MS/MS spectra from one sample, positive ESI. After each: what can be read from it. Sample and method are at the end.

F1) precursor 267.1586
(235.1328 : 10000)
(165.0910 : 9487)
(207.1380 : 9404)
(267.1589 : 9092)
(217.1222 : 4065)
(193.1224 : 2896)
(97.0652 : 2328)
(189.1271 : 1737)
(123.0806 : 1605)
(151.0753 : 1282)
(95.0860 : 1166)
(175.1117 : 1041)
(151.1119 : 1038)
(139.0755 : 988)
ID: Composition C15H23O4+; not identified further. RT 7.8 min.
Assigned peaks: 95.0860: C7H11+; 97.0652: C6H9O+; 123.0806: C8H11O+; 139.0755: C8H11O2+; 151.0753: C9H11O2+; 151.1119: C10H15O+; 165.0910: C10H13O2+; 175.1117: C12H15O+ (loss of C3H8O3); 189.1271: C13H17O+ (loss of C2H6O3); 193.1224: C12H17O2+ (loss of C3H6O2); 207.1380: C13H19O2+ (loss of C2H4O2); 217.1222: C14H17O2+ (loss of CH6O2); 235.1328: C14H19O3+ (loss of CH4O); 267.1589: precursor

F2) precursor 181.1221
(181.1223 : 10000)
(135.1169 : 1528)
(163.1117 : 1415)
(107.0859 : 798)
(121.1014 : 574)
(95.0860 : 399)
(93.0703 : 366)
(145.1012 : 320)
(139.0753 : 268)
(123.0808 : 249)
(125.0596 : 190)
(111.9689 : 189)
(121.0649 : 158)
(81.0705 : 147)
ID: Neutral formula C11H16O2 ([M+H]+); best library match Dihydroactinidiolide, SMILES CC1(C)CCCC2(C)OC(=O)C=C12. RT 7.8 min.
Assigned peaks: 81.0705: C6H9+; 93.0703: C7H9+ (loss of C4H8O2); 95.0860: C7H11+ (loss of C4H6O2); 107.0859: C8H11+ (loss of C3H6O2); 121.1014: C9H13+ (loss of C2H4O2); 123.0808: C8H11O+ (loss of C3H6O); 125.0596: C7H9O2+ (loss of C4H8); 135.1169: C10H15+ (loss of CH2O2); 139.0753: C8H11O2+ (loss of C3H6); 145.1012: C11H13+ (loss of 2 H2O); 163.1117: C11H15O+ (loss of H2O); 181.1223: precursor

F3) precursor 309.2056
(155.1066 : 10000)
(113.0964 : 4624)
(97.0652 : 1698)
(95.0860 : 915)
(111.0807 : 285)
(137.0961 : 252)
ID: Composition C18H29O4+; not identified further. Likely class: Organooxygen compounds. RT 7.8 min.
Assigned peaks: 95.0860: C7H11+; 97.0652: C6H9O+; 113.0964: C7H13O+; 155.1066: C9H15O2+

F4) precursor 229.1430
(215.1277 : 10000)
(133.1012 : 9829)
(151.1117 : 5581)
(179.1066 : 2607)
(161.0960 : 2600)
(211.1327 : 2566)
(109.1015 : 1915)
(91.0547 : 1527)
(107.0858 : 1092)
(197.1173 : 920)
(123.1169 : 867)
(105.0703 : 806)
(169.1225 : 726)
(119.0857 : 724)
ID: Likely formula C12H20O4 ([M+H]+, ion C12H21O4+). RT 7.9 min.
Assigned peaks: 91.0547: C7H7+; 105.0703: C8H9+; 107.0858: C8H11+; 109.1015: C8H13+; 119.0857: C9H11+; 123.1169: C9H15+; 133.1012: C10H13+ (loss of C2H8O4); 151.1117: C10H15O+ (loss of C2H6O3); 161.0960: C11H13O+ (loss of CH8O3); 169.1225: C10H17O2+ (loss of C2H4O2); 179.1066: C11H15O2+ (loss of CH6O2); 197.1173: C11H17O3+ (loss of CH4O); 211.1327: C12H19O3+ (loss of H2O); 215.1277: C11H19O4+ (loss of CH2)

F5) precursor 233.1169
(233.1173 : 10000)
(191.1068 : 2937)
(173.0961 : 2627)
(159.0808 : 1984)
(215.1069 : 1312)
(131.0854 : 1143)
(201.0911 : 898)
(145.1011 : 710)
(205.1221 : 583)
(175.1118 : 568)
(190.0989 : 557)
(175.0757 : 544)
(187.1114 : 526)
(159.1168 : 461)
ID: Composition C14H17O3+; not identified further. RT 7.8 min.
Assigned peaks: 131.0854: C10H11+; 145.1011: C11H13+ (loss of C3H4O3); 159.0808: C11H11O+ (loss of C3H6O2); 159.1168: C12H15+ (loss of C2H2O3); 173.0961: C12H13O+ (loss of C2H4O2); 175.0757: C11H11O2+ (loss of C3H6O); 175.1118: C12H15O+ (loss of C2H2O2); 187.1114: C13H15O+ (loss of CH2O2); 190.0989: C12H14O2+•; 191.1068: C12H15O2+ (loss of C2H2O); 201.0911: C13H13O2+ (loss of CH4O); 205.1221: C13H17O2+ (loss of CO); 215.1069: C14H15O2+ (loss of H2O); 233.1173: precursor

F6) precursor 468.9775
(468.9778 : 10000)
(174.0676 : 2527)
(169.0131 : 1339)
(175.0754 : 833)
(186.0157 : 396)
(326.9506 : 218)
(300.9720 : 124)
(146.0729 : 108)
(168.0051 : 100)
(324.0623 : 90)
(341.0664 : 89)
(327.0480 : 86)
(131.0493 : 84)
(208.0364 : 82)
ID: Unknown. RT 8.1 min.

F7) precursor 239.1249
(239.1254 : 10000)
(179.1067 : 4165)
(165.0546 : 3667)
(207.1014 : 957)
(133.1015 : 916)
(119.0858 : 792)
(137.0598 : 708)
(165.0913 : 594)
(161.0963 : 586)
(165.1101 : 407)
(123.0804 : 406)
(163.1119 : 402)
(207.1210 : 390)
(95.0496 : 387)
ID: Likely formula C11H20O4 ([M+Na]+, ion C11H20NaO4+). Another ion of the same compound would help confirm this. RT 7.9 min.
Assigned peaks: 95.0496: C6H7O+; 119.0858: C9H11+; 123.0804: C8H11O+; 133.1015: C10H13+; 137.0598: C8H9O2+; 161.0963: C11H13O+ (loss of H7NaO3); 163.1119: C11H15O+ (loss of H5NaO3); 165.0913: C10H13O2+ (loss of CH7NaO2); 179.1067: C11H15O2+ (loss of H5NaO2); 239.1254: precursor

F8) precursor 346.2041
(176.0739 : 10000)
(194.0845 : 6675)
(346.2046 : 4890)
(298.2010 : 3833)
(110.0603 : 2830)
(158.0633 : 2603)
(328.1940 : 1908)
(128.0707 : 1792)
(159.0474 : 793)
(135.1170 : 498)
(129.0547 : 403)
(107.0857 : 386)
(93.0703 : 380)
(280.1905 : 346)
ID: Tentative composition C17H32NO4S+. RT 8.1 min.
Assigned peaks: 110.0603: C6H8NO+; 128.0707: C6H10NO2+; 129.0547: C6H9O3+; 135.1170: C10H15+; 158.0633: C7H12NOS+; 159.0474: C7H11O2S+; 176.0739: C7H14NO2S+; 194.0845: C7H16NO3S+; 298.2010: C16H28NO4+ (loss of CH4S); 328.1940: C17H30NO3S+ (loss of H2O); 346.2046: precursor

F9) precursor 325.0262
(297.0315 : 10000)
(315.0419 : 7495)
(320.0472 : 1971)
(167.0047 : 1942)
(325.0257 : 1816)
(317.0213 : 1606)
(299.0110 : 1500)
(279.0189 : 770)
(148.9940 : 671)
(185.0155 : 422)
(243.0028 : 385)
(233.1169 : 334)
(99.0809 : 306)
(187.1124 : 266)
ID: Unassigned. RT 8.1 min.

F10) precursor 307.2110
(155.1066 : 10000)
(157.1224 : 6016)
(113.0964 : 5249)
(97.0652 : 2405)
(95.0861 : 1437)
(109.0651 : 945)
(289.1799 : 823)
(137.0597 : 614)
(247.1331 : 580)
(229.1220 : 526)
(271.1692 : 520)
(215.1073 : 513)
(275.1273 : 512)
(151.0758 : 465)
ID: Likely formula C15H30O6 ([M+H]+, ion C15H31O6+). RT 8.2 min.
Chance of each structure for C15H30O6 [M+H]+: 2-[2-[2-(2-hydroxyethoxy)ethoxy]ethoxy]ethyl heptanoate, CCCCCCC(=O)OCCOCCOCCOCCO, p=0.44; not listed, p=0.56
Assigned peaks: 95.0861: C7H11+; 97.0652: C6H9O+; 109.0651: C7H9O+; 113.0964: C7H13O+; 137.0597: C8H9O2+; 151.0758: C9H11O2+; 155.1066: C9H15O2+; 157.1224: C9H17O2+

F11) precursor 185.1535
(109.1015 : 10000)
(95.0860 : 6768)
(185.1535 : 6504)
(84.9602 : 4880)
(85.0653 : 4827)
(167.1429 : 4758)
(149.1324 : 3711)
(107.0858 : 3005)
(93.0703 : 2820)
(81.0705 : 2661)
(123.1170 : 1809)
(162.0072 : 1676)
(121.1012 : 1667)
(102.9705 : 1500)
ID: Likely formula C11H20O2 ([M+H]+, ion C11H21O2+). RT 7.7 min.
Assigned peaks: 81.0705: C6H9+; 85.0653: C5H9O+; 93.0703: C7H9+ (loss of C4H12O2); 95.0860: C7H11+ (loss of C4H10O2); 107.0858: C8H11+ (loss of C3H10O2); 109.1015: C8H13+ (loss of C3H8O2); 121.1012: C9H13+ (loss of C2H8O2); 123.1170: C9H15+ (loss of C2H6O2); 149.1324: C11H17+ (loss of 2 H2O); 167.1429: C11H19O+ (loss of H2O); 185.1535: precursor

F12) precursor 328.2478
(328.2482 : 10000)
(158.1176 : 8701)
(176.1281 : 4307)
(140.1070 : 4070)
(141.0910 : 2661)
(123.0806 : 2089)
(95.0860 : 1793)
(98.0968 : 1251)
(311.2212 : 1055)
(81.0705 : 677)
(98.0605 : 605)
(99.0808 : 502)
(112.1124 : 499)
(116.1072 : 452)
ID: Level 3: C18H33NO4 | [M+H]+ | OC1CC(=O)OC(C)CCCCCCCC(=O)NC1CC(C)C or isomer. RT 7.9 min.
Assigned peaks: 112.1124: C7H14N+; 116.1072: C6H14NO+; 123.0806: C8H11O+; 140.1070: C8H14NO+; 158.1176: C8H16NO2+; 176.1281: C8H18NO3+; 328.2482: precursor

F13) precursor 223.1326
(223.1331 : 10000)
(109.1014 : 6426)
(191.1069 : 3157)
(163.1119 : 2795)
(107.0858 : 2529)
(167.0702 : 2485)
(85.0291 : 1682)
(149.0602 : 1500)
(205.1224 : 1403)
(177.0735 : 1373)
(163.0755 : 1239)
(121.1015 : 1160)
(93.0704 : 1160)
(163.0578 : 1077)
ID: Composition C13H19O3+; not identified further. RT 7.9 min.
Assigned peaks: 85.0291: C4H5O2+; 93.0704: C7H9+; 107.0858: C8H11+; 109.1014: C8H13+; 121.1015: C9H13+; 149.0602: C9H9O2+ (loss of C4H10O); 163.0755: C10H11O2+ (loss of C3H8O); 163.1119: C11H15O+ (loss of C2H4O2); 167.0702: C9H11O3+ (loss of C4H8); 191.1069: C12H15O2+ (loss of CH4O); 205.1224: C13H17O2+ (loss of H2O); 223.1331: precursor

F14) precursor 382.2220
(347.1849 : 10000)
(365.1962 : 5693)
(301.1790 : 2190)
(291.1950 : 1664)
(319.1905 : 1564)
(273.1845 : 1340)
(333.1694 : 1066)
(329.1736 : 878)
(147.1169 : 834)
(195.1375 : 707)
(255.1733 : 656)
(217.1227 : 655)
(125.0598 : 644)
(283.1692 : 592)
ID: Likely formula C20H28O6 ([M+NH4]+, ion C20H32NO6+). RT 8.0 min.
Assigned peaks: 125.0598: C7H9O2+; 147.1169: C11H15+; 195.1375: C12H19O2+; 217.1227: C14H17O2+; 273.1845: C18H25O2+; 283.1692: C19H23O2+ (loss of CH9NO4); 291.1950: C18H27O3+ (loss of C2H5NO3); 301.1790: C19H25O3+ (loss of CH7NO3); 319.1905: C19H27O4+ (loss of CH5NO2); 333.1694: C19H25O5+ (loss of CH7NO); 347.1849: C20H27O5+ (loss of H2O + NH3); 365.1962: C20H29O6+ (loss of NH3)

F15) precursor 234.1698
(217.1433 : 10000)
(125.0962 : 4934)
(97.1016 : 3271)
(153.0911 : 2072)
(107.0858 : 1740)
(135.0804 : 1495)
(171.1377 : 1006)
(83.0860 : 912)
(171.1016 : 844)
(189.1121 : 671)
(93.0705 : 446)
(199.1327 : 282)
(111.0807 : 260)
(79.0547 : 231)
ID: Composition C11H24NO4+; not identified further. RT 8.0 min.
Assigned peaks: 83.0860: C6H11+; 93.0705: C7H9+; 97.1016: C7H13+; 107.0858: C8H11+; 125.0962: C8H13O+; 135.0804: C9H11O+ (loss of C2H13NO3); 153.0911: C9H13O2+ (loss of C2H11NO2); 171.1016: C9H15O3+ (loss of C2H9NO); 171.1377: C10H19O2+ (loss of CH5NO2); 189.1121: C9H17O4+ (loss of C2H7N); 217.1433: C11H21O4+ (loss of NH3)

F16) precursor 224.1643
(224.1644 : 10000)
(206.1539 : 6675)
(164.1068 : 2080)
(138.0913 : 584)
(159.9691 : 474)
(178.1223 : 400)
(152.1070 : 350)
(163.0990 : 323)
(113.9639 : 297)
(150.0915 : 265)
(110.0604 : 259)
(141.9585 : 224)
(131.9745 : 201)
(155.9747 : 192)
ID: Likely formula C13H21NO2 ([M+H]+, ion C13H22NO2+). RT 8.2 min.
Assigned peaks: 138.0913: C8H12NO+ (loss of C5H10O); 152.1070: C9H14NO+ (loss of C4H8O); 164.1068: C10H14NO+ (loss of C3H8O); 178.1223: C11H16NO+ (loss of C2H6O); 206.1539: C13H20NO+ (loss of H2O); 224.1644: precursor

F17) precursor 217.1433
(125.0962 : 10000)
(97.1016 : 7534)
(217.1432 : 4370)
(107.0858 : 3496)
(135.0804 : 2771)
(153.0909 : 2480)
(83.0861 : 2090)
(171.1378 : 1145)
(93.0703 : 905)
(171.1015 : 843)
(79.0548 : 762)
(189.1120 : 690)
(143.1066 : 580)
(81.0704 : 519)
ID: Composition C11H21O4+; not identified further. RT 8.0 min.
Assigned peaks: 79.0548: C6H7+; 81.0704: C6H9+; 83.0861: C6H11+; 93.0703: C7H9+; 97.1016: C7H13+; 107.0858: C8H11+; 125.0962: C8H13O+ (loss of C3H8O3); 135.0804: C9H11O+ (loss of C2H10O3); 143.1066: C8H15O2+ (loss of C3H6O2); 153.0909: C9H13O2+ (loss of C2H8O2); 171.1015: C9H15O3+ (loss of C2H6O); 171.1378: C10H19O2+ (loss of CH2O2); 189.1120: C9H17O4+ (loss of C2H4); 217.1432: precursor

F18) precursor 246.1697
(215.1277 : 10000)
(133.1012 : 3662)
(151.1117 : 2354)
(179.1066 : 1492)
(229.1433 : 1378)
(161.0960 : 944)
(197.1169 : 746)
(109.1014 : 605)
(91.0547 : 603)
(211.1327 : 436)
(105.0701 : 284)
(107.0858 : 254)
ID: Composition C12H24NO4+; not identified further. RT 7.9 min.
Assigned peaks: 91.0547: C7H7+; 109.1014: C8H13+; 133.1012: C10H13+; 151.1117: C10H15O+ (loss of C2H9NO3); 161.0960: C11H13O+ (loss of CH11NO3); 179.1066: C11H15O2+ (loss of CH9NO2); 197.1169: C11H17O3+ (loss of CH7NO); 211.1327: C12H19O3+ (loss of H2O + NH3); 215.1277: C11H19O4+ (loss of CH5N); 229.1433: C12H21O4+ (loss of NH3)

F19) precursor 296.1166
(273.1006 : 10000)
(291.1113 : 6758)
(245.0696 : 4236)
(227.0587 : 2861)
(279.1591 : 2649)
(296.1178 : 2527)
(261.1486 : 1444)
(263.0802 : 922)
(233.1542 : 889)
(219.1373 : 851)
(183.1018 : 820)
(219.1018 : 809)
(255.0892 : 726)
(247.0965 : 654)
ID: Unassigned. RT 8.0 min.

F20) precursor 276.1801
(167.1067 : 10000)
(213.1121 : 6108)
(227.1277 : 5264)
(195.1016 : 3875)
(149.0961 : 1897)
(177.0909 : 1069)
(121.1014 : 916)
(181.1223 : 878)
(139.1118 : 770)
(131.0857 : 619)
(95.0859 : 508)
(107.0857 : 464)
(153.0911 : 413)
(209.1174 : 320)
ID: Likely formula C13H22O5 ([M+NH4]+, ion C13H26NO5+). RT 8.2 min.
Chance of each structure for C13H22O5 [M+NH4]+: dimethyl 4-oxoundecanedioate, COC(=O)CCCCCCC(=O)CCC(=O)OC, p=0.43; dimethyl 6-oxoundecanedioate, COC(=O)CCCCC(=O)CCCCC(=O)OC, p=0.09; dimethyl 5-oxoundecanedioate, COC(=O)CCCCCC(=O)CCCC(=O)OC, p=0.06; dimethyl 2-(4-oxobutyl)heptanedioate, COC(=O)CCCCC(CCCC=O)C(=O)OC, p=0.06; not listed, p=0.36
Assigned peaks: 95.0859: C7H11+; 107.0857: C8H11+; 121.1014: C9H13+; 131.0857: C10H11+; 139.1118: C9H15O+; 149.0961: C10H13O+; 167.1067: C10H15O2+; 177.0909: C11H13O2+ (loss of C2H13NO3); 181.1223: C11H17O2+ (loss of C2H9NO3); 195.1016: C11H15O3+ (loss of C2H11NO2); 213.1121: C11H17O4+ (loss of C2H9NO); 227.1277: C12H19O4+ (loss of CH7NO)

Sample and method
Mass spectrometer: Q Exactive
Sample metadata: method: acidic mobile phase; run type: pooled QC
Study: 2D-DOM I
